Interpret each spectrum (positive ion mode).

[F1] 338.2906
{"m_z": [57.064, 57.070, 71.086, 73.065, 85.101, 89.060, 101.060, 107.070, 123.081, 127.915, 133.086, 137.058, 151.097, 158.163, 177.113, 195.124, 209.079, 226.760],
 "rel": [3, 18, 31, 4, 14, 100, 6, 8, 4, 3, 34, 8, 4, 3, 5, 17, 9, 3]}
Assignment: Main product ions: 195.124 C8H19O5+, 107.070 C4H11O3+, 101.060 C5H9O2+, 85.101 C6H13+, 71.086 C5H11+, 57.070 C4H9+. Ion C17H40NO5+, likely [M+NH4]+ of C17H36O5; structure open. Class: Organooxygen compounds. Retention time: 325 s.
Possible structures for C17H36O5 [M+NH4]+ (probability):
  2-[2-[2-(2-nonoxyethoxy)ethoxy]ethoxy]ethanol, CCCCCCCCCOCCOCCOCCOCCO 0.29
  2-[2-[2-[2-(7-methyloctoxy)ethoxy]ethoxy]ethoxy]ethanol, CC(C)CCCCCCOCCOCCOCCOCCO 0.18
  2-[2-[2-[2-(6-methyloctoxy)ethoxy]ethoxy]ethoxy]ethanol, CCC(C)CCCCCOCCOCCOCCOCCO 0.09
  none of these 0.44

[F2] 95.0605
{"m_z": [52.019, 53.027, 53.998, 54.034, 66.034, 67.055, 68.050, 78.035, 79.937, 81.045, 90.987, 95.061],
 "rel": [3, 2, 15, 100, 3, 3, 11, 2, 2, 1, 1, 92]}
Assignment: Peaks explained: 68.050 C4H6N+, 54.034 C3H4N+. Composition C5H7N2+; not identified further. Retention time: 560 s.

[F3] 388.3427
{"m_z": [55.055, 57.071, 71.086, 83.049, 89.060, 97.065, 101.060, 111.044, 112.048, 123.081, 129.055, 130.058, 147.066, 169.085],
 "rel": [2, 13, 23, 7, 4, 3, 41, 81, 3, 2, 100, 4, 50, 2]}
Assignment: Assigned ions: 147.066 C6H11O4+, 129.055 C6H9O3+, 111.044 C6H7O2+, 101.060 C5H9O2+, 71.086 C5H11+, 57.071 C4H9+. Composition C22H46NO4+; not identified further. Retention time: 488 s.

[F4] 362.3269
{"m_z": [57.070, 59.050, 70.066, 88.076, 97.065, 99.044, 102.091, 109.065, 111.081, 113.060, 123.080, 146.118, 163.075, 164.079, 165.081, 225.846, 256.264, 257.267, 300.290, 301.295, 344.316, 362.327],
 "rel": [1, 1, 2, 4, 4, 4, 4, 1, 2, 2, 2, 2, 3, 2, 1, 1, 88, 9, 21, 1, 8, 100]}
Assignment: Assigned ions: 344.316 C20H42NO3+, 300.290 C18H38NO2+, 256.264 C16H34NO+, 97.065 C6H9O+. Composition C20H44NO4+; not identified further. Retention time: 274 s.

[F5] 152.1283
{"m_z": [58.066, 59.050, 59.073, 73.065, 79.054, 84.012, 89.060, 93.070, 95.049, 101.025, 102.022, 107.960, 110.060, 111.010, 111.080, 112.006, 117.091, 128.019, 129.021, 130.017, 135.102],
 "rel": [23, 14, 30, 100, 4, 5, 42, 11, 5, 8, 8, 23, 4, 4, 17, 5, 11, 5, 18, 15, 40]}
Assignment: Main product ions: 135.102 C6H15O3+, 89.060 C4H9O2+, 73.065 C4H9O+, 59.050 C3H7O+. Composition C6H18NO3+; not identified further. Retention time: 122 s.

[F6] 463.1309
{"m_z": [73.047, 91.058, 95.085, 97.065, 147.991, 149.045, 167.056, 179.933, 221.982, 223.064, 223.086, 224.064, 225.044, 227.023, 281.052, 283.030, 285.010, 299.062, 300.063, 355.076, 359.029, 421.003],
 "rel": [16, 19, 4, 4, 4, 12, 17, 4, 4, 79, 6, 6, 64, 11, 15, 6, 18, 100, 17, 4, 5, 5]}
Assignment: Fragments: 281.052 C16H7F2N2O+, 91.058 C4H11S+. Level 2: C23H25F3N2O5S | [M+H-2H2O]+ | CC1CN(c2ccc(OC(F)(F)F)cc2)CC(C)N1S(=O)(=O)c1cccc2c1CC(C(=O)O)C2. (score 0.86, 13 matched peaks). Retention time: 410 s.

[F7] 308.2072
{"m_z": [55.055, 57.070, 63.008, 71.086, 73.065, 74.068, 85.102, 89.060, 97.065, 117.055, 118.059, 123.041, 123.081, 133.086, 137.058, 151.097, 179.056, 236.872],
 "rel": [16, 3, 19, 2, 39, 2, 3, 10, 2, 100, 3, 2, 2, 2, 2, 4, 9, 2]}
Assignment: Assigned ions: 179.056 C6H11O6+, 117.055 C5H9O3+, 89.060 C4H9O2+, 73.065 C4H9O+, 63.008 CH3O3+, 55.055 C4H7+. Ion C14H30NO6+, likely [M+NH4]+ of C14H26O6; structure open. Retention time: 350 s.
Possible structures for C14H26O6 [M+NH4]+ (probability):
  CC(OC(=O)OC(C)(C)C)C(C)OC(=O)OC(C)(C)C 0.11
  CC(C)(C)OC(=O)OCCCCOC(=O)OC(C)(C)C (in silico) 0.08
  butan-2-yl 3-butan-2-yloxycarbonyloxybutan-2-yl carbonate, CCC(C)OC(=O)OC(C)C(C)OC(=O)OC(C)CC 0.04
  none of these 0.77

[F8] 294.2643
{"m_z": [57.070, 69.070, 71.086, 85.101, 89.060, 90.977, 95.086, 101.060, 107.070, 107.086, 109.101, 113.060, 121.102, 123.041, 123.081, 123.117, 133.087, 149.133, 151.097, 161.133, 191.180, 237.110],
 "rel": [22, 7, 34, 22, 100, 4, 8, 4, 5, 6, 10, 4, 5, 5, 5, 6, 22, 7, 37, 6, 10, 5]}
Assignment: Fragments: 151.097 C6H15O4+, 85.101 C6H13+, 71.086 C5H11+, 57.070 C4H9+. Ion C15H36NO4+, likely [M+NH4]+ of C15H32O4; structure open. Retention time: 323 s.
Possible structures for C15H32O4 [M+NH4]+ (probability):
  2-[2-(2-nonoxyethoxy)ethoxy]ethanol, CCCCCCCCCOCCOCCOCCO 0.52
  2-[2-[2-(7-methyloctoxy)ethoxy]ethoxy]ethanol, CC(C)CCCCCCOCCOCCOCCO 0.03
  none of these 0.45

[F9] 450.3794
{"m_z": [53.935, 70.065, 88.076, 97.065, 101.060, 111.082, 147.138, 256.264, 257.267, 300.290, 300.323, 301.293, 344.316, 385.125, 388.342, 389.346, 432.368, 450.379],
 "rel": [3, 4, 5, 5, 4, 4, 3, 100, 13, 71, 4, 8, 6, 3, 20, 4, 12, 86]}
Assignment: Main product ions: 388.342 C22H46NO4+, 300.290 C18H38NO2+, 256.264 C16H34NO+. Composition C24H52NO6+; not identified further. Retention time: 279 s.

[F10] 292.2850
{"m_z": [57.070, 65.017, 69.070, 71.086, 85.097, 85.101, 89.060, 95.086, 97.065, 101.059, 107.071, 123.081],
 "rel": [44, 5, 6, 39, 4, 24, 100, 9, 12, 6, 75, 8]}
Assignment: Main product ions: 107.071 C4H11O3+, 57.070 C4H9+. Ion C16H38NO3+, likely [M+NH4]+ of C16H34O3; structure open. Retention time: 393 s.
Possible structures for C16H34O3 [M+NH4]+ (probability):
  2-(2-dodecoxyethoxy)ethanol, CCCCCCCCCCCCOCCOCCO 0.10
  none of these 0.90

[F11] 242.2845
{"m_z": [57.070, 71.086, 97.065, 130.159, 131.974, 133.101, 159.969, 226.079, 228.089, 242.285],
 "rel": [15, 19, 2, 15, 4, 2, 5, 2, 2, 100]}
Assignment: Assigned ions: 130.159 C8H20N+, 71.086 C5H11+, 57.070 C4H9+. Composition C16H36N+; not identified further. Retention time: 286 s.

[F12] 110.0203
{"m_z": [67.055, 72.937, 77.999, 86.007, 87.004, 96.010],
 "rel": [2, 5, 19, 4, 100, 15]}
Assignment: Unassigned. Retention time: 420 s.

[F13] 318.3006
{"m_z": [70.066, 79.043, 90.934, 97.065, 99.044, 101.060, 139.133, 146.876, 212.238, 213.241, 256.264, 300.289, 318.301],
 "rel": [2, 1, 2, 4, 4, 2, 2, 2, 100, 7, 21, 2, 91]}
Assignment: Main product ions: 256.264 C16H34NO+, 212.238 C14H30N+, 97.065 C6H9O+. Composition C18H40NO3+; not identified further. Retention time: 275 s.

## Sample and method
MS platform: Q Exactive
Study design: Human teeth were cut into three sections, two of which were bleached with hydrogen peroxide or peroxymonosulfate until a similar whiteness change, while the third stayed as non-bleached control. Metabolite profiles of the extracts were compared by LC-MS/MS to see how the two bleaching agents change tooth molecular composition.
Run type: blank
Method: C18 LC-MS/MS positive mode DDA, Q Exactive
Data set: phase 3 300 human teeth samples
MassIVE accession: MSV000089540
